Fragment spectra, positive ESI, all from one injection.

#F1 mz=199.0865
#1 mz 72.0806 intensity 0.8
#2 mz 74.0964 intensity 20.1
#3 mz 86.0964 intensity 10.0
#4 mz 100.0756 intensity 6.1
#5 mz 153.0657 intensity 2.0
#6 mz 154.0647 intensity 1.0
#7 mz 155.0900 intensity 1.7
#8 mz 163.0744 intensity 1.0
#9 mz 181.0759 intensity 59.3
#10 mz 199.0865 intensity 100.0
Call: C12H11N2O+; most likely C12H10N2O as [M+H]+. No structure assigned. Retention 9.2 min.
Candidates for C12H10N2O [M+H]+, with the chance of each: OCc1nccc2c1[nH]c1ccccc12 (0.18); 9H-pyrido[3,4-b]indol-3-ylmethanol, OCc1cc2c(cn1)[nH]c1ccccc12 (0.09); something else (0.73)
Assigned peaks: m/z 181.0759 C12H9N2+; m/z 199.0865 precursor

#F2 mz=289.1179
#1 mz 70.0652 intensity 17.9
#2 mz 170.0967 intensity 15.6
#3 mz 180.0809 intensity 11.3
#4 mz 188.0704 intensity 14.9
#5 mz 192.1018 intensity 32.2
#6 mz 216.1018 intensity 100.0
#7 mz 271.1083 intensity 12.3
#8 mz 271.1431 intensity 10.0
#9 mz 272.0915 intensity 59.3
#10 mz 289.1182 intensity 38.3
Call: C15H17N2O4+; most likely C15H16N2O4 as [M+H]+. No structure assigned. Retention 9.4 min.
Candidates for C15H16N2O4 [M+H]+, with the chance of each: O=C(O)CCC1NC(C(=O)O)Cc2c1[nH]c1ccccc21 (0.44); O=C(O)CCC1(C(=O)O)NCCc2c1[nH]c1ccccc21 (0.03); something else (0.53)
Assigned peaks: m/z 70.0652 C4H8N+; m/z 170.0967 C12H12N+; m/z 180.0809 C13H10N+; m/z 188.0704 C11H10NO2+; m/z 192.1018 C11H14NO2+; m/z 216.1018 C13H14NO2+; m/z 271.1083 C15H15N2O3+; m/z 272.0915 C15H14NO4+; m/z 289.1182 precursor

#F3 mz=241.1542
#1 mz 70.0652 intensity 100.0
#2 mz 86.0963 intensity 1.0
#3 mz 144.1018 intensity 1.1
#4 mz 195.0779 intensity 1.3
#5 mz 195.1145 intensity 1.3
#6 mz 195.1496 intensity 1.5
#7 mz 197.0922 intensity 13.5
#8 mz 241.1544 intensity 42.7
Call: C12H21N2O3+; most likely C12H20N2O3 as [M+H]+. No structure assigned. Likely class: Carboxylic acids and derivatives. Retention 8.9 min.
Candidates for C12H20N2O3 [M+H]+, with the chance of each: O=C(NC1(C(=O)O)CCCCC1)C1CCCN1 (0.41); something else (0.59)
Assigned peaks: m/z 70.0652 C4H8N+; m/z 197.0922 C9H13N2O3+; m/z 241.1544 precursor

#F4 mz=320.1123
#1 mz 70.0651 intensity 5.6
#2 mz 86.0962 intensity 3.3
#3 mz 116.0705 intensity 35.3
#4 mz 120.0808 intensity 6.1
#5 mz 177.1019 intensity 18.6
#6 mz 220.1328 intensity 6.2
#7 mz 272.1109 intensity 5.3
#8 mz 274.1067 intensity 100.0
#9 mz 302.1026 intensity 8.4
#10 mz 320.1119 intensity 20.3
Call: Best ion formula, uncertain: C16H18NO6+. This ion alone may not settle the call. Retention 9.1 min.
Assigned peaks: m/z 70.0651 C4H8N+; m/z 116.0705 C5H10NO2+; m/z 120.0808 C8H10N+; m/z 220.1328 C13H18NO2+; m/z 274.1067 C15H16NO4+; m/z 302.1026 C16H16NO5+; m/z 320.1119 precursor

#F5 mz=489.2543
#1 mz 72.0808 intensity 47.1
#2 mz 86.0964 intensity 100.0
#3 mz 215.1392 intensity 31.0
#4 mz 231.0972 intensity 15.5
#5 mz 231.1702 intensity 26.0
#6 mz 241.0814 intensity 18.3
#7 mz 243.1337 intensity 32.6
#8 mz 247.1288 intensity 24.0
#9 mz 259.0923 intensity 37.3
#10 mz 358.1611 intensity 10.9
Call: C21H37N4O9+; most likely C21H36N4O9 as [M+H]+. No structure assigned. Likely class: Polypeptides. Retention 9.0 min.
Assigned peaks: m/z 72.0808 C4H10N+; m/z 86.0964 C5H12N+; m/z 215.1392 C10H19N2O3+; m/z 231.0972 C9H15N2O5+; m/z 231.1702 C11H23N2O3+; m/z 241.0814 C10H13N2O5+; m/z 243.1337 C11H19N2O4+; m/z 247.1288 C10H19N2O5+; m/z 259.0923 C10H15N2O6+; m/z 358.1611 C15H24N3O7+

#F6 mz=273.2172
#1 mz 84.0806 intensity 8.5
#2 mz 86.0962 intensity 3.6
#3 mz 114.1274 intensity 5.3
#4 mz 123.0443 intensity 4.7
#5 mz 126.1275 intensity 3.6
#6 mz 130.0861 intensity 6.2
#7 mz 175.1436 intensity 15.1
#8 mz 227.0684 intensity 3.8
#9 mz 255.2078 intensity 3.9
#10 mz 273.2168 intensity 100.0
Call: C14H29N2O3+; most likely C14H28N2O3 as [M+H]+. No structure assigned. Retention 9.2 min.
Candidates for C14H28N2O3 [M+H]+, with the chance of each: N(6)-(Octanoyl)lysine, CCCCCCCC(=O)NCCCCC(N)C(=O)O (0.16); Lys-C8:0, CCCCCCCC(=O)NC(CCCCN)C(=O)O (0.04); something else (0.80)
Assigned peaks: m/z 84.0806 C5H10N+; m/z 86.0962 C5H12N+; m/z 114.1274 C7H16N+; m/z 123.0443 C7H7O2+; m/z 126.1275 C8H16N+; m/z 130.0861 C6H12NO2+; m/z 175.1436 C8H19N2O2+; m/z 273.2168 precursor

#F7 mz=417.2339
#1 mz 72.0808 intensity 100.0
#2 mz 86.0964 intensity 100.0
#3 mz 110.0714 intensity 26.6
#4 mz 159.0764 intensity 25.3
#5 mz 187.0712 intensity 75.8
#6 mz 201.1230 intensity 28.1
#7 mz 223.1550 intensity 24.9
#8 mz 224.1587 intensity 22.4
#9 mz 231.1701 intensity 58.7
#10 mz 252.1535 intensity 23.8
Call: C18H33N4O7+; most likely C18H32N4O7 as [M+H]+. No structure assigned. Retention 9.0 min.
Assigned peaks: m/z 72.0808 C4H10N+; m/z 86.0964 C5H12N+; m/z 110.0714 C5H8N3+; m/z 159.0764 C6H11N2O3+; m/z 187.0712 C7H11N2O4+; m/z 201.1230 C9H17N2O3+; m/z 223.1550 C11H19N4O+; m/z 231.1701 C11H23N2O3+

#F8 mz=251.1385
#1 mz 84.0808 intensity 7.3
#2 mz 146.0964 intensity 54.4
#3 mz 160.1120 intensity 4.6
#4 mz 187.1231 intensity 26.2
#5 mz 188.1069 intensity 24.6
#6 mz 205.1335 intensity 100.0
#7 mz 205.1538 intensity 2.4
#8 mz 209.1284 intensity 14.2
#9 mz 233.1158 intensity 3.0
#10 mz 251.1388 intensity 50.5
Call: C13H19N2O3+; most likely C13H18N2O3 as [M+H]+. No structure assigned. Retention 9.0 min.
Assigned peaks: m/z 84.0808 C5H10N+; m/z 146.0964 C10H12N+; m/z 160.1120 C11H14N+; m/z 187.1231 C12H15N2+; m/z 188.1069 C12H14NO+; m/z 205.1335 C12H17N2O+; m/z 209.1284 C11H17N2O2+; m/z 251.1388 precursor

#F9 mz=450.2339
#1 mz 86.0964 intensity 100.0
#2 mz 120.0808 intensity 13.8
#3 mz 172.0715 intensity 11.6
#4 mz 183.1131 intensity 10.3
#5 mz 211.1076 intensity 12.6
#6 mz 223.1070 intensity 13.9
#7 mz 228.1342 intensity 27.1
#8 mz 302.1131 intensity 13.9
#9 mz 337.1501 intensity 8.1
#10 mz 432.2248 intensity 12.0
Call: C21H32N5O6+; most likely C21H31N5O6 as [M+H]+. No structure assigned. Likely class: Polypeptides. Retention 9.2 min.
Candidates for C21H31N5O6 [M+H]+, with the chance of each: CCC(C)C(N)C(=O)NC(CC(N)=O)C(=O)NCC(=O)NC(Cc1ccccc1)C(=O)O (in silico) (0.17); something else (0.83)
Assigned peaks: m/z 86.0964 C5H12N+; m/z 120.0808 C8H10N+; m/z 172.0715 C6H10N3O3+; m/z 183.1131 C9H15N2O2+; m/z 211.1076 C10H15N2O3+; m/z 223.1070 C11H15N2O3+; m/z 228.1342 C10H18N3O3+; m/z 302.1131 C15H16N3O4+; m/z 337.1501 C15H21N4O5+; m/z 432.2248 C21H30N5O5+

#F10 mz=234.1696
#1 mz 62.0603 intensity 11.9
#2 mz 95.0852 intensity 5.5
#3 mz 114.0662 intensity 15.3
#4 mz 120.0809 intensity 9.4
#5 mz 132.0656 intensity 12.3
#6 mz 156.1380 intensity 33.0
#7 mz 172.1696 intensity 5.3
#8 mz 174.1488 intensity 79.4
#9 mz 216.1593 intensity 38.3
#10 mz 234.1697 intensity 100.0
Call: C11H24NO4+; most likely C11H23NO4 as [M+H]+. No structure assigned. Retention 9.1 min.
Candidates for C11H23NO4 [M+H]+, with the chance of each: CCCCCC(O)C(CC(=O)O)NCCO (in silico) (0.10); something else (0.90)
Assigned peaks: m/z 62.0603 C2H8NO+; m/z 95.0852 C7H11+; m/z 120.0809 C8H10N+; m/z 132.0656 C5H10NO3+; m/z 156.1380 C9H18NO+; m/z 172.1696 C10H22NO+; m/z 174.1488 C9H20NO2+; m/z 216.1593 C11H22NO3+; m/z 234.1697 precursor

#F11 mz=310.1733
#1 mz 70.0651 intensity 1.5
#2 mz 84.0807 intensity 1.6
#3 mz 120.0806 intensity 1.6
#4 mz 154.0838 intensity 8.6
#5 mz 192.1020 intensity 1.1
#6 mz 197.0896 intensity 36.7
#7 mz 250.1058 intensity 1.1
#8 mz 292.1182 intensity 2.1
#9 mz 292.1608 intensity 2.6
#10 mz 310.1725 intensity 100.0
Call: C13H25N3NaO4+; most likely C13H25N3O4 as [M+Na]+. No structure assigned. Retention 9.0 min.
Assigned peaks: m/z 70.0651 C4H8N+; m/z 84.0807 C5H10N+; m/z 120.0806 C8H10N+; m/z 154.0838 C6H13NNaO2+; m/z 197.0896 C7H14N2NaO3+; m/z 310.1725 precursor

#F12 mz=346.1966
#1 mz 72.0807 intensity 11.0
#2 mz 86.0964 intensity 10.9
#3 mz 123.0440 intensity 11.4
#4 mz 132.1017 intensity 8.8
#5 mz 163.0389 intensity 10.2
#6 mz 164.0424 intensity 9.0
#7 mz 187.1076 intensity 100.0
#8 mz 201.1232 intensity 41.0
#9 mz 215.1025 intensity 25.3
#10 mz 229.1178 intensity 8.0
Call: C15H28N3O6+; most likely C15H27N3O6 as [M+H]+. No structure assigned. Likely class: Polypeptides. Retention 9.1 min.
Candidates for C15H27N3O6 [M+H]+, with the chance of each: Val-Asp-Ile, CCC(C)C(NC(=O)C(CC(=O)O)NC(=O)C(N)C(C)C)C(=O)O (0.06); Asp-Val-Ile, CCC(C)C(NC(=O)C(NC(=O)C(N)CC(=O)O)C(C)C)C(=O)O (0.04); Leu-Asp-Val, CC(C)CC(N)C(=O)NC(CC(=O)O)C(=O)NC(C(=O)O)C(C)C (0.04); Val-Asp-Leu, CC(C)CC(NC(=O)C(CC(=O)O)NC(=O)C(N)C(C)C)C(=O)O (0.03); Asp-Val-Leu, CC(C)CC(NC(=O)C(NC(=O)C(N)CC(=O)O)C(C)C)C(=O)O (0.03); something else (0.80)
Assigned peaks: m/z 72.0807 C4H10N+; m/z 86.0964 C5H12N+; m/z 123.0440 C7H7O2+; m/z 132.1017 C6H14NO2+; m/z 163.0389 C9H7O3+; m/z 187.1076 C8H15N2O3+; m/z 201.1232 C9H17N2O3+; m/z 215.1025 C9H15N2O4+; m/z 229.1178 C10H17N2O4+

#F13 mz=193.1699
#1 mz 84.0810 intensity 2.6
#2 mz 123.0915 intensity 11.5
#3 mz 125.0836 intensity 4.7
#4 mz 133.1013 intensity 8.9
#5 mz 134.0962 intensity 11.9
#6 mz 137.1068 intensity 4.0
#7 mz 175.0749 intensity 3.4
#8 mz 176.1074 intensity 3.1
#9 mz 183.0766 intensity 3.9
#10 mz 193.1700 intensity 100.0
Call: Ion formula C12H21N2+; adduct and structure open. Retention 9.2 min.
Assigned peaks: m/z 84.0810 C5H10N+; m/z 123.0915 C7H11N2+; m/z 133.1013 C10H13+; m/z 134.0962 C9H12N+; m/z 137.1068 C8H13N2+; m/z 193.1700 precursor

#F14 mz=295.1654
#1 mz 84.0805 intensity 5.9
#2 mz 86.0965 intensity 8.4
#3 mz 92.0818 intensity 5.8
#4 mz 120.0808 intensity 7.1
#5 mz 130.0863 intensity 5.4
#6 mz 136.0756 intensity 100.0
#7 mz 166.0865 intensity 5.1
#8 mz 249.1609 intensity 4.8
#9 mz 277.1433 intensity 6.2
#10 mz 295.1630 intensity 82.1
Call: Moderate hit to H-Tyr-Leu-OH, CC(C)CC(NC(=O)C(N)Cc1ccc(O)cc1)C(=O)O; C15H22N2O4 as [M+H]+. The formula is firmer than the structure. (Carboxylic acids and derivatives). Retention 9.3 min.
Assigned peaks: m/z 84.0805 C5H10N+; m/z 86.0965 C5H12N+; m/z 120.0808 C8H10N+; m/z 130.0863 C6H12NO2+; m/z 136.0756 C8H10NO+; m/z 166.0865 C9H12NO2+; m/z 295.1630 precursor

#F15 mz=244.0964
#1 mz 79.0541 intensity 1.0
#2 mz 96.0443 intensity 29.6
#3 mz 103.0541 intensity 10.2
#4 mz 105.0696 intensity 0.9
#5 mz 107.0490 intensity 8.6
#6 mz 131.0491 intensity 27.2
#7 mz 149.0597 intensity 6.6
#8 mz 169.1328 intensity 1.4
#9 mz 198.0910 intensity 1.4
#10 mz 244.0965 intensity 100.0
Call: Ion formula C14H14NO3+; adduct and structure open. Possibly formed in the source. Retention 9.1 min.
Assigned peaks: m/z 96.0443 C5H6NO+; m/z 103.0541 C8H7+; m/z 107.0490 C7H7O+; m/z 131.0491 C9H7O+; m/z 149.0597 C9H9O2+; m/z 198.0910 C13H12NO+; m/z 244.0965 precursor

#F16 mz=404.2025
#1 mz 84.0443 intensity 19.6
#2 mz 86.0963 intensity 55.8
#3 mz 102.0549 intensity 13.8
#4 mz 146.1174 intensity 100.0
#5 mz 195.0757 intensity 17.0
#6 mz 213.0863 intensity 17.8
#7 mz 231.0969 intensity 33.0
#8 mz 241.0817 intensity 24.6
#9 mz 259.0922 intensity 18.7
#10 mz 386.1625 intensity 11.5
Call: C17H30N3O8+; most likely C17H29N3O8 as [M+H]+. No structure assigned. Likely class: Polypeptides. Retention 9.4 min.
Candidates for C17H29N3O8 [M+H]+, with the chance of each: COC(=O)C(CC(C)C)NC(=O)C(CCC(=O)O)NC(=O)C(N)CCC(=O)O (in silico) (0.16); CCC(C)C(NC(=O)C(CCC(=O)O)NC(=O)C(N)CCC(=O)O)C(=O)OC (in silico) (0.04); something else (0.80)
Assigned peaks: m/z 84.0443 C4H6NO+; m/z 86.0963 C5H12N+; m/z 102.0549 C4H8NO2+; m/z 146.1174 C7H16NO2+; m/z 195.0757 C9H11N2O3+; m/z 213.0863 C9H13N2O4+; m/z 231.0969 C9H15N2O5+; m/z 241.0817 C10H13N2O5+; m/z 259.0922 C10H15N2O6+

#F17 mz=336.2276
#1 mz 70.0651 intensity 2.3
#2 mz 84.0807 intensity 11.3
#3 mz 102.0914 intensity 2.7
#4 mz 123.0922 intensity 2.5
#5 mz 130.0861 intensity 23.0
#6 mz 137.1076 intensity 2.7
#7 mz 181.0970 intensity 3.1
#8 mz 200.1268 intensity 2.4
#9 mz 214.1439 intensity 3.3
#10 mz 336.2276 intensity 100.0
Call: Best ion formula, uncertain: C18H30N3O3+. Retention 9.1 min.
Assigned peaks: m/z 70.0651 C4H8N+; m/z 84.0807 C5H10N+; m/z 102.0914 C5H12NO+; m/z 123.0922 C7H11N2+; m/z 130.0861 C6H12NO2+; m/z 137.1076 C8H13N2+; m/z 181.0970 C9H13N2O2+; m/z 214.1439 C11H20NO3+; m/z 336.2276 precursor

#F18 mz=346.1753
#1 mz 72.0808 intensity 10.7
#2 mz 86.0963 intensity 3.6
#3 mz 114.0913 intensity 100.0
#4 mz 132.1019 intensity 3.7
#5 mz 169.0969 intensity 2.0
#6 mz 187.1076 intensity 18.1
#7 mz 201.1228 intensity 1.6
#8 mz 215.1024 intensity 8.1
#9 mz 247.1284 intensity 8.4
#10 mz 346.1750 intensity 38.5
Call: Ion formula C18H24N3O4+; adduct and structure open. Retention 8.9 min.
Assigned peaks: m/z 72.0808 C4H10N+; m/z 114.0913 C6H12NO+; m/z 187.1076 C8H15N2O3+; m/z 215.1024 C9H15N2O4+; m/z 346.1750 precursor

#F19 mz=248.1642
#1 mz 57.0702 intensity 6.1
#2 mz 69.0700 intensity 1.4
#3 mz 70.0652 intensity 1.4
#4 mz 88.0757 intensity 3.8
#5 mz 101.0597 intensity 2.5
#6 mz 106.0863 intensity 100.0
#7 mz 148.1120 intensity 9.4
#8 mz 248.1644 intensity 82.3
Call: Best ion formula, uncertain: C15H22NO2+. Retention 9.4 min.
Assigned peaks: m/z 57.0702 C4H9+; m/z 106.0863 C4H12NO2+; m/z 148.1120 C10H14N+; m/z 248.1644 precursor

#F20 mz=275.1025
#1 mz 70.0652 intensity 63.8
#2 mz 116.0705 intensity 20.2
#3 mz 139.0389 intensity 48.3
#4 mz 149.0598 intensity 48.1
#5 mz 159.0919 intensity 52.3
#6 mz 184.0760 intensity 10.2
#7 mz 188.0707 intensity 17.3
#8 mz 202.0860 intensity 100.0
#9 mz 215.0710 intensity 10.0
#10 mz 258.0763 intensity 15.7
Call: Best ion formula, uncertain: C14H15N2O4+. Retention 9.0 min.
Assigned peaks: m/z 70.0652 C4H8N+; m/z 116.0705 C5H10NO2+; m/z 139.0389 C7H7O3+; m/z 149.0598 C9H9O2+; m/z 159.0919 C10H11N2+; m/z 184.0760 C12H10NO+; m/z 188.0707 C11H10NO2+; m/z 202.0860 C12H12NO2+; m/z 215.0710 C13H11O3+; m/z 258.0763 C14H12NO4+

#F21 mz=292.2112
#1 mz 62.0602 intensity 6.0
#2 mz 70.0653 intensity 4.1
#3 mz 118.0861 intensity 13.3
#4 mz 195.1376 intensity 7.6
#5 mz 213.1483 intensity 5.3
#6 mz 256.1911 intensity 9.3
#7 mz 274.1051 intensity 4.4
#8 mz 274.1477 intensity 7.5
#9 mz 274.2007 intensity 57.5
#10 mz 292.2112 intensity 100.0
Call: C14H30NO5+; most likely C14H29NO5 as [M+H]+. No structure assigned. Retention 8.9 min.
Assigned peaks: m/z 62.0602 C2H8NO+; m/z 70.0653 C4H8N+; m/z 118.0861 C5H12NO2+; m/z 195.1376 C12H19O2+; m/z 213.1483 C12H21O3+; m/z 256.1911 C14H26NO3+; m/z 274.2007 C14H28NO4+; m/z 292.2112 precursor

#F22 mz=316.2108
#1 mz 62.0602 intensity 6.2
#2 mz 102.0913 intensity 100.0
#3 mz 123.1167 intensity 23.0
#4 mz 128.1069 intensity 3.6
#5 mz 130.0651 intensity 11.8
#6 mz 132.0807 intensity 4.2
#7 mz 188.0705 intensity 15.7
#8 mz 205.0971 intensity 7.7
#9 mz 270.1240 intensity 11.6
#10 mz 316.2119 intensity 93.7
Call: C16H30NO5+; most likely C16H29NO5 as [M+H]+. No structure assigned. Likely class: Fatty Acyls. Retention 8.9 min.
Candidates for C16H29NO5 [M+H]+, with the chance of each: COC(=O)CCC(=O)OCCN1C(C)(C)CC(O)CC1(C)C (0.10); CC1(C)CC(OC(=O)CCCC(=O)O)CC(C)(C)N1CCO (in silico) (0.04); COC(=O)CCC(=O)OC1CC(C)(C)N(CCO)C(C)(C)C1 (in silico) (0.04); something else (0.82)
Assigned peaks: m/z 62.0602 C2H8NO+; m/z 102.0913 C5H12NO+; m/z 123.1167 C9H15+; m/z 130.0651 C9H8N+; m/z 132.0807 C9H10N+; m/z 316.2119 precursor

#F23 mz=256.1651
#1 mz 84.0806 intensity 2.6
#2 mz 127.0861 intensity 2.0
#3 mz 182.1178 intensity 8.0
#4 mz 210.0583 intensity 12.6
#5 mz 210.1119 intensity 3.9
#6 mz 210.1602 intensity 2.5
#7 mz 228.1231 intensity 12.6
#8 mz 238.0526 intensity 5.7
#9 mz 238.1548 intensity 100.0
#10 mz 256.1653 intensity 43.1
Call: C12H22N3O3+; most likely C12H21N3O3 as [M+H]+. No structure assigned. Likely class: Carboxylic acids and derivatives. Retention 9.3 min.
Assigned peaks: m/z 182.1178 C10H16NO2+; m/z 238.1548 C12H20N3O2+; m/z 256.1653 precursor

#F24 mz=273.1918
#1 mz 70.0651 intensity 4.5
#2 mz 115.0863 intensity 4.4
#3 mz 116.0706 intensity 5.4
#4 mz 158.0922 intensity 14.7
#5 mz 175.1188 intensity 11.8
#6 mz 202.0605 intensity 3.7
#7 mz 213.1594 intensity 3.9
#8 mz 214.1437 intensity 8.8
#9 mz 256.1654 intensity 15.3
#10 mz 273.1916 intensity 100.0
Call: Tentative: Arg-C6:0 (C12H24N4O3, [M+H]+), N=C(N)NCCCC(NC(=O)CCCCC)C(=O)O, or a close isomer. Retention 9.1 min.
Assigned peaks: m/z 115.0863 C5H11N2O+; m/z 116.0706 C5H10NO2+; m/z 158.0922 C6H12N3O2+; m/z 175.1188 C6H15N4O2+; m/z 213.1594 C11H21N2O2+; m/z 214.1437 C11H20NO3+; m/z 256.1654 C12H22N3O3+; m/z 273.1916 precursor

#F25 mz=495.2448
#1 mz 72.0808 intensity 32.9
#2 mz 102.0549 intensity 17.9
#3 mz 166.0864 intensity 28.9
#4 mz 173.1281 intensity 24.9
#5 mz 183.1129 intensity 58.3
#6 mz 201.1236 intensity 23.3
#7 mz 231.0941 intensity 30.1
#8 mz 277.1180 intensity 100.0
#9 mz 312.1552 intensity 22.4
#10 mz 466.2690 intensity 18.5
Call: C23H35N4O8+; most likely C23H34N4O8 as [M+H]+. No structure assigned. Retention 9.0 min.
Candidates for C23H34N4O8 [M+H]+, with the chance of each: CC(C)C(N)C(=O)NC(C(=O)NC(CCC(=O)O)C(=O)NC(Cc1ccccc1)C(=O)O)C(C)O (in silico) (0.19); something else (0.81)
Assigned peaks: m/z 72.0808 C4H10N+; m/z 102.0549 C4H8NO2+; m/z 166.0864 C9H12NO2+; m/z 173.1281 C8H17N2O2+; m/z 183.1129 C9H15N2O2+; m/z 201.1236 C9H17N2O3+; m/z 231.0941 C4H15N4O7+; m/z 277.1180 C14H17N2O4+; m/z 312.1552 C14H22N3O5+

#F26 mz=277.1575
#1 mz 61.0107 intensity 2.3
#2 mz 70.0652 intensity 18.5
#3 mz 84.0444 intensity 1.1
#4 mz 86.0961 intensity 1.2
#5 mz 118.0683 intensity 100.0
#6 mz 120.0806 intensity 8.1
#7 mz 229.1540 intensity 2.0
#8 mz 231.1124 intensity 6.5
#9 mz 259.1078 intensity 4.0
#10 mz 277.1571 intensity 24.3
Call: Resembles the [M+H]+ spectrum of Met-Leu (CSCCC(N)C(=O)NC(CC(C)C)C(=O)O, m/z 263.1424); the precursor differs by +CH2. (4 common, 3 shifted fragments) Formula C12H24N2O3S, [M+H]+. Likely change: one more CH2 (methylated form or homolog). The formula is firmer than the structure. Retention 9.1 min.
Assigned peaks: m/z 61.0107 C2H5S+; m/z 70.0652 C4H8N+; m/z 86.0961 C5H12N+; m/z 118.0683 C5H12NS+; m/z 120.0806 C8H10N+; m/z 229.1540 C11H21N2O3+; m/z 277.1571 precursor

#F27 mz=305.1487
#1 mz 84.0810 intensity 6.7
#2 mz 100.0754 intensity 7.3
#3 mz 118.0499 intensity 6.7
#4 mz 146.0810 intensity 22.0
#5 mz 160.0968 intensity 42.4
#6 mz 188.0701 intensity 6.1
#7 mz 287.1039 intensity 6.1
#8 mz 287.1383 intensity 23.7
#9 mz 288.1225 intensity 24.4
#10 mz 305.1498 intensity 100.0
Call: Best ion formula, uncertain: C16H21N2O4+. Retention 9.0 min.
Assigned peaks: m/z 84.0810 C5H10N+; m/z 100.0754 C5H10NO+; m/z 118.0499 C4H8NO3+; m/z 146.0810 C6H12NO3+; m/z 160.0968 C7H14NO3+; m/z 188.0701 C11H10NO2+; m/z 287.1383 C16H19N2O3+; m/z 288.1225 C16H18NO4+; m/z 305.1498 precursor

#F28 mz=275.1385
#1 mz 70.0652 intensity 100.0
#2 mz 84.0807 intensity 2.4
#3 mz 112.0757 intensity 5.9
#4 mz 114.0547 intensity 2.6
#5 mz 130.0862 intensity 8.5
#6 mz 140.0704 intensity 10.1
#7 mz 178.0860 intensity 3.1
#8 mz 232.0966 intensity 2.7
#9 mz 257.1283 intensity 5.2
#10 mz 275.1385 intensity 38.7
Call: Ion formula C15H19N2O3+; adduct and structure open. Likely class: Carboxylic acids and derivatives. Retention 9.3 min.
Assigned peaks: m/z 70.0652 C4H8N+; m/z 112.0757 C6H10NO+; m/z 130.0862 C6H12NO2+; m/z 140.0704 C7H10NO2+; m/z 257.1283 C15H17N2O2+; m/z 275.1385 precursor

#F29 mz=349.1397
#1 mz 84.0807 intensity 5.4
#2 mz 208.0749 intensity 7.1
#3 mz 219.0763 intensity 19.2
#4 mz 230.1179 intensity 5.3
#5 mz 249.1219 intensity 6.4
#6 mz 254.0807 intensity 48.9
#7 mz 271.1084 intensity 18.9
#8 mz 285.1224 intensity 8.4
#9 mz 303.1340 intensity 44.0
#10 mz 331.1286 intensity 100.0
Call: C17H21N2O6+; most likely C17H20N2O6 as [M+H]+. No structure assigned. Retention 9.2 min.
Assigned peaks: m/z 84.0807 C5H10N+; m/z 208.0749 C14H10NO+; m/z 219.0763 C11H11N2O3+; m/z 230.1179 C14H16NO2+; m/z 254.0807 C15H12NO3+; m/z 271.1084 C15H15N2O3+; m/z 285.1224 C16H17N2O3+; m/z 303.1340 C16H19N2O4+; m/z 331.1286 C17H19N2O5+

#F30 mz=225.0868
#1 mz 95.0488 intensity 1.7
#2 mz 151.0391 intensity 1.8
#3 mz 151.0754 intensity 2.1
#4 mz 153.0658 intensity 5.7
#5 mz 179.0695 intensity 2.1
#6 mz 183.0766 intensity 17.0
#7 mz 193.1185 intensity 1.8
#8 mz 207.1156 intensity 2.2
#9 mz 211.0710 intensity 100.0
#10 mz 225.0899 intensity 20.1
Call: C10H13N2O4+; most likely C10H12N2O4 as [M+H]+. No structure assigned. Retention 9.2 min.
Assigned peaks: m/z 153.0658 C7H9N2O2+; m/z 183.0766 C8H11N2O3+; m/z 211.0710 C9H11N2O4+

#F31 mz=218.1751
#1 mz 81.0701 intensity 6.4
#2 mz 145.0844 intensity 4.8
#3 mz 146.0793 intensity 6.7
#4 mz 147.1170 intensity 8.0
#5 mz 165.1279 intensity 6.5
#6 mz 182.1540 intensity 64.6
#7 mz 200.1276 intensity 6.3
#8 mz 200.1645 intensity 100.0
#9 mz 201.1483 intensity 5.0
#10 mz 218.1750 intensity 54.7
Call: C11H24NO3+; most likely C11H23NO3 as [M+H]+. No structure assigned. Retention 9.0 min.
Candidates for C11H23NO3 [M+H]+, with the chance of each: 11-amino-10-hydroxyundecanoic acid, NCC(O)CCCCCCCCC(=O)O (0.19); something else (0.81)
Assigned peaks: m/z 81.0701 C6H9+; m/z 147.1170 C11H15+; m/z 165.1279 C11H17O+; m/z 182.1540 C11H20NO+; m/z 200.1645 C11H22NO2+; m/z 201.1483 C11H21O3+; m/z 218.1750 precursor

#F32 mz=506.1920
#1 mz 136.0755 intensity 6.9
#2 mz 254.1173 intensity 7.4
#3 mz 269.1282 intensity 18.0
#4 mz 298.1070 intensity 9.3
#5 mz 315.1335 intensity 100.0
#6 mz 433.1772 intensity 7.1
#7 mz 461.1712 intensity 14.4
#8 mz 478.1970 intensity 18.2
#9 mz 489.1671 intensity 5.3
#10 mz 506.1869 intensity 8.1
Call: C27H28N3O7+; most likely C27H27N3O7 as [M+H]+. No structure assigned. Likely class: Carboxylic acids and derivatives. Retention 9.0 min.
Candidates for C27H27N3O7 [M+H]+, with the chance of each: NC1Cc2ccc(O)c(c2)Oc2ccc(cc2)CC(C(=O)O)NC(=O)C(Cc2ccc(O)cc2)NC1=O (in silico) (0.12); NC1Cc2ccc(cc2)Oc2cc(ccc2O)CC(C(=O)O)NC(=O)C(Cc2ccc(O)cc2)NC1=O (in silico) (0.04); something else (0.84)
Assigned peaks: m/z 136.0755 C8H10NO+; m/z 254.1173 C16H16NO2+; m/z 269.1282 C16H17N2O2+; m/z 298.1070 C17H16NO4+; m/z 315.1335 C17H19N2O4+; m/z 461.1712 C26H25N2O6+; m/z 478.1970 C26H28N3O6+; m/z 489.1671 C27H25N2O7+; m/z 506.1869 precursor

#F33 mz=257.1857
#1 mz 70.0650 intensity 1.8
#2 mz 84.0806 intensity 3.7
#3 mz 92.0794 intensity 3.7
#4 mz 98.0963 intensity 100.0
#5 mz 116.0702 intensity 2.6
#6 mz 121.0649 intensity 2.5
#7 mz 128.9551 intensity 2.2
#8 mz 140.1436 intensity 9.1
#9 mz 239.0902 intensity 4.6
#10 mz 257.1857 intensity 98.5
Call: C13H25N2O3+; most likely C13H24N2O3 as [M+H]+. No structure assigned. Likely class: Carboxylic acids and derivatives. Retention 9.0 min.
Assigned peaks: m/z 98.0963 C6H12N+; m/z 140.1436 C9H18N+; m/z 257.1857 precursor

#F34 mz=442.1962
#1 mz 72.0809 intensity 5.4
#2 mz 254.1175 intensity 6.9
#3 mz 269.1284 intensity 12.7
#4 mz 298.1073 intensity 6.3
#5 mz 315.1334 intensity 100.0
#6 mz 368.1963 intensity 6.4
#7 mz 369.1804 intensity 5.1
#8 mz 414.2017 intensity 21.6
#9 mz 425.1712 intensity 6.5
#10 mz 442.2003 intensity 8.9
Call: C23H28N3O6+; most likely C23H27N3O6 as [M+H]+. No structure assigned. Likely class: Carboxylic acids and derivatives. Retention 8.9 min.
Candidates for C23H27N3O6 [M+H]+, with the chance of each: CC(C)C1NC(=O)C(N)Cc2ccc(O)c(c2)Oc2ccc(cc2)CC(C(=O)O)NC1=O (in silico) (0.17); something else (0.83)
Assigned peaks: m/z 72.0809 C4H10N+; m/z 254.1175 C16H16NO2+; m/z 269.1284 C16H17N2O2+; m/z 298.1073 C17H16NO4+; m/z 315.1334 C17H19N2O4+; m/z 368.1963 C21H26N3O3+; m/z 369.1804 C21H25N2O4+; m/z 414.2017 C22H28N3O5+; m/z 425.1712 C23H25N2O6+; m/z 442.2003 precursor

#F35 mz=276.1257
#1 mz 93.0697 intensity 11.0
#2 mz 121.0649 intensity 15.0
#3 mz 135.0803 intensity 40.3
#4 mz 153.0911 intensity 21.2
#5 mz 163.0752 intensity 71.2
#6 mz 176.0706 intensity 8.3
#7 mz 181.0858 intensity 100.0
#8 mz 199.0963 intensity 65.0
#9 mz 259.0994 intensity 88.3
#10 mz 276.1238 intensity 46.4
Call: C12H22NO4S+; most likely C12H18O4S as [M+NH4]+. No structure assigned. Retention 9.1 min.
Assigned peaks: m/z 93.0697 C7H9+; m/z 121.0649 C8H9O+; m/z 135.0803 C9H11O+; m/z 153.0911 C9H13O2+; m/z 163.0752 C10H11O2+; m/z 176.0706 C10H10NO2+; m/z 181.0858 C10H13O3+; m/z 199.0963 C10H15O4+; m/z 259.0994 C12H19O4S+; m/z 276.1238 precursor

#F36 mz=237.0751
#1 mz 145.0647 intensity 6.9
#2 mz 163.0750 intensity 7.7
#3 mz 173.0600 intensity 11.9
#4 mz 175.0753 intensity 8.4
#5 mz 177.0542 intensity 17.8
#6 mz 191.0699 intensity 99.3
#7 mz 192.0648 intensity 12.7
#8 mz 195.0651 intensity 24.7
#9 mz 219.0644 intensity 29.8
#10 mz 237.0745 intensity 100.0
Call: C12H13O5+; most likely C12H12O5 as [M+H]+. No structure assigned. Retention 9.1 min.
Assigned peaks: m/z 145.0647 C10H9O+; m/z 163.0750 C10H11O2+; m/z 173.0600 C11H9O2+; m/z 175.0753 C11H11O2+; m/z 177.0542 C10H9O3+; m/z 191.0699 C11H11O3+; m/z 195.0651 C10H11O4+; m/z 219.0644 C12H11O4+; m/z 237.0745 precursor

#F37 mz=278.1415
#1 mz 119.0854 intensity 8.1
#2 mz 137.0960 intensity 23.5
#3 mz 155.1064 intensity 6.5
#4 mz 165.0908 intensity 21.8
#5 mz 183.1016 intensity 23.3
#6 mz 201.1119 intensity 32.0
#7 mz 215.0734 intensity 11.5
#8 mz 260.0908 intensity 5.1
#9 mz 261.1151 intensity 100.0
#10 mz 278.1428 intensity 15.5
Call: C12H24NO4S+; most likely C12H20O4S as [M+NH4]+. No structure assigned. Retention 9.4 min.
Assigned peaks: m/z 119.0854 C9H11+; m/z 137.0960 C9H13O+; m/z 155.1064 C9H15O2+; m/z 165.0908 C10H13O2+; m/z 183.1016 C10H15O3+; m/z 201.1119 C10H17O4+; m/z 215.0734 C10H15O3S+; m/z 261.1151 C12H21O4S+; m/z 278.1428 precursor

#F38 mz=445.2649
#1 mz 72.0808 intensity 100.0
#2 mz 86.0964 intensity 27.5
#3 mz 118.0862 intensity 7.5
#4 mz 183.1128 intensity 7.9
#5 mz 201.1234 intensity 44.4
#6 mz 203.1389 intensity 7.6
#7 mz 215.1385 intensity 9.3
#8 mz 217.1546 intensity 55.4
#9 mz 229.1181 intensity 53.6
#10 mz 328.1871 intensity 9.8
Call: C20H37N4O7+; most likely C20H36N4O7 as [M+H]+. No structure assigned. Retention 9.0 min.
Candidates for C20H36N4O7 [M+H]+, with the chance of each: CC(C)C(N)C(=O)NC(CCC(=O)O)C(=O)NC(C(=O)NC(C(=O)O)C(C)C)C(C)C (in silico) (0.09); CC(C)C(NC(=O)C(NC(=O)C(NC(=O)C(N)CCC(=O)O)C(C)C)C(C)C)C(=O)O (in silico) (0.03); something else (0.88)
Assigned peaks: m/z 72.0808 C4H10N+; m/z 86.0964 C5H12N+; m/z 118.0862 C5H12NO2+; m/z 183.1128 C9H15N2O2+; m/z 201.1234 C9H17N2O3+; m/z 203.1389 C9H19N2O3+; m/z 215.1385 C10H19N2O3+; m/z 217.1546 C10H21N2O3+; m/z 229.1181 C10H17N2O4+; m/z 328.1871 C15H26N3O5+

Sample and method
Species: Homo sapiens
Sample: material: stool; treatment: omnivore diet; extract: wet; method: LC-MS/MS positive, data-dependent MS2 setting IE1
Project: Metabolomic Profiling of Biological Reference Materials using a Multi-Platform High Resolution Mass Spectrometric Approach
